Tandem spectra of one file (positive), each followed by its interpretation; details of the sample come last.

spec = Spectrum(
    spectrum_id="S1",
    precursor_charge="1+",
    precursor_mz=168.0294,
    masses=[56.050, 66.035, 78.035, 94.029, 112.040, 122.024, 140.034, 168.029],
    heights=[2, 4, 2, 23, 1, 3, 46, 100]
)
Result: Neutral formula C7H5NO4 ([M+H]+); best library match 2,6-Pyridinedicarboxylic acid, SMILES O=C(O)c1cccc(C(=O)O)n1. Class: Organoheterocyclic compounds > Pyridines and derivatives. tR 13.5 min.
Peak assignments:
66.035 C4H4N+ loss of C3H2O4
78.035 C5H4N+ loss of C2H2O4
94.029 C5H4NO+ loss of C2H2O3
112.040 C5H6NO2+ loss of C2O2
122.024 C6H4NO2+ loss of CH2O2
140.034 C6H6NO3+ loss of CO
168.029 precursor

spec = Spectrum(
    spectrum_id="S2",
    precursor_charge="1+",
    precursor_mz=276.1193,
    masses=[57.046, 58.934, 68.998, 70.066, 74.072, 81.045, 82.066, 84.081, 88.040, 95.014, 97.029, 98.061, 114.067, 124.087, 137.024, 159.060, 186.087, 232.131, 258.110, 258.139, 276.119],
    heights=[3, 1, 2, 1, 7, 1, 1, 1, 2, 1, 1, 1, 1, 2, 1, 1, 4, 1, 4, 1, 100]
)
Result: The ion is C10H18N3O6+. Estimated probability 0.94. tR 12.9 min.
Peak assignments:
57.046 C2H5N2+
68.998 C3HO2+
70.066 C4H8N+
81.045 C4H5N2+ loss of C6H13NO6
82.066 C5H8N+ loss of C5H10N2O6
84.081 C5H10N+ loss of C5H8N2O6
88.040 C3H6NO2+ loss of C7H12N2O4
95.014 C5H3O2+ loss of C5H15N3O4
97.029 C5H5O2+ loss of C5H13N3O4
98.061 C5H8NO+ loss of C5H10N2O5
114.067 C4H8N3O+ loss of C6H10O5
124.087 C6H10N3+ loss of C4H8O6
137.024 C7H5O3+ loss of C3H13N3O3
186.087 C7H12N3O3+ loss of C3H6O3
258.110 C10H16N3O5+ loss of H2O
276.119 precursor

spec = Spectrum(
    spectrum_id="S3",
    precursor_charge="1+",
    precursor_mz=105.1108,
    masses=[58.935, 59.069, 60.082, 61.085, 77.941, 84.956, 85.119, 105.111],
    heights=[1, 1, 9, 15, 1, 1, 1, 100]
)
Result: Unassigned. tR 15.6 min.

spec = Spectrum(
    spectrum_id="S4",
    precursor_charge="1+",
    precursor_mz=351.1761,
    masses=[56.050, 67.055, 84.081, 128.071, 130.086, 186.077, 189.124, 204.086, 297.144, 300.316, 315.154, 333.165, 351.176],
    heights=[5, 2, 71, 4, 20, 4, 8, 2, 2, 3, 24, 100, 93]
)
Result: Ion C14H27N2O8+, likely [M+H]+ of C14H26N2O8; structure open. Likely class: Carboxylic acids and derivatives. Estimated probability 0.90. tR 13.1 min.
Peak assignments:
56.050 C3H6N+
84.081 C5H10N+
128.071 C6H10NO2+
130.086 C6H12NO2+
189.124 C8H17N2O3+ loss of C6H10O5
315.154 C14H23N2O6+ loss of 2 H2O
333.165 C14H25N2O7+ loss of H2O
351.176 precursor

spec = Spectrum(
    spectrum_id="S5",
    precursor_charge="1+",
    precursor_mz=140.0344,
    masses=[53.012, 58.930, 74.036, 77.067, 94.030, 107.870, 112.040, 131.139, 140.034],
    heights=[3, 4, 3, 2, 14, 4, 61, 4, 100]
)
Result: Ion C6H6NO3+, likely [M+H]+ of C6H5NO3; structure open. Estimated probability 0.94. tR 12.5 min.
Peak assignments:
94.030 C5H4NO+ loss of CH2O2
112.040 C5H6NO2+ loss of CO
140.034 precursor
Chance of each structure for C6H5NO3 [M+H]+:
0.30 3-hydroxypicolinic acid, O=C(O)c1ncccc1O
0.05 2-oxo-1H-pyridine-3-carboxylic acid, O=C(O)c1ccc[nH]c1=O
0.03 5-Hydroxypicolinic acid, O=C(O)c1ccc(O)cn1
0.62 not listed

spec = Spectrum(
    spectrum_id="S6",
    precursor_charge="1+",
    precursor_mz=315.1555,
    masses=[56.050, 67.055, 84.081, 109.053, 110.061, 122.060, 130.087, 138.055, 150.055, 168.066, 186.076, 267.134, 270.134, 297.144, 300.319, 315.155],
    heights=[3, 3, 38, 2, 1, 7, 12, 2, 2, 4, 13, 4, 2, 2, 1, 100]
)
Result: The ion is C14H23N2O6+. Likely class: Carboxylic acids and derivatives. Estimated probability 0.98. tR 12.6 min.
Peak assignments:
56.050 C3H6N+
67.055 C5H7+
84.081 C5H10N+
122.060 C7H8NO+ loss of C7H15NO5
130.087 C6H12NO2+ loss of C8H11NO4
138.055 C7H8NO2+ loss of C7H15NO4
150.055 C8H8NO2+ loss of C6H15NO4
168.066 C8H10NO3+ loss of C6H13NO3
186.076 C8H12NO4+ loss of C6H11NO2
267.134 C13H19N2O4+ loss of CH4O2
270.134 C13H20NO5+ loss of CH3NO
297.144 C14H21N2O5+ loss of H2O
315.155 precursor

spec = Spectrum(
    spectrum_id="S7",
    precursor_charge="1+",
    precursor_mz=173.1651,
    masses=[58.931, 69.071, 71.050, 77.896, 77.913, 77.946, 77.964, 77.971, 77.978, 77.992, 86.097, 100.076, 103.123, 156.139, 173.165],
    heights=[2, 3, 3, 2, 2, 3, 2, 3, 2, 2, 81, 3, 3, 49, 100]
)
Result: Ion C9H21N2O+, likely [M+H]+ of C9H20N2O; structure open. Likely class: Carboximidic acids and derivatives. Estimated probability 0.98. tR 12.7 min.
Peak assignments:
86.097 C5H12N+ loss of C4H9NO
156.139 C9H18NO+ loss of NH3
173.165 precursor
Chance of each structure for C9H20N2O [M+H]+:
0.11 N-(5-aminopentyl)butanamide, CCCC(=O)NCCCCCN (in silico)
0.05 N-(5-aminopentyl)-2-methylpropanamide, CC(C)C(=O)NCCCCCN
0.84 not listed

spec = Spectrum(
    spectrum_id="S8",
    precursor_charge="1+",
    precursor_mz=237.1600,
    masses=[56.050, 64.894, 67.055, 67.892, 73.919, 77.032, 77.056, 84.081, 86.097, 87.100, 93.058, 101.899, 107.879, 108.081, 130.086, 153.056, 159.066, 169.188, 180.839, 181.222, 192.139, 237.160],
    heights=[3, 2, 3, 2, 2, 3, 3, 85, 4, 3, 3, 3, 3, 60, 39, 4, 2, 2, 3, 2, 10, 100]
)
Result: The ion is C13H21N2O2+. Likely class: Carboxylic acids and derivatives. Estimated probability 0.98. tR 15.3 min.
Peak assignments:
84.081 C5H10N+ loss of C8H11NO2
86.097 C5H12N+ loss of C8H9NO2
108.081 C7H10N+ loss of C6H11NO2
130.086 C6H12NO2+ loss of C7H9N
192.139 C12H18NO+ loss of CH3NO
237.160 precursor

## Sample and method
Sample origin: Homo sapiens
Instrument: Thermo Q Exactive HF hybrid Orbitrap
Study design: Global polar stool metabolomics in children at high risk of peanut allergy, comparing those who developed peanut allergy with those who stayed tolerant. Stool was sampled in infancy and again in mid-childhood from the same children.
Material: feces
Clinical group: not peanut allergic (tolerant)
Sample metadata: chromatography: HILIC; SeQuant ZIC-pHILIC (150 x 2.1 mm,5um); allergic infant: Tolerant 8 yrs
Title: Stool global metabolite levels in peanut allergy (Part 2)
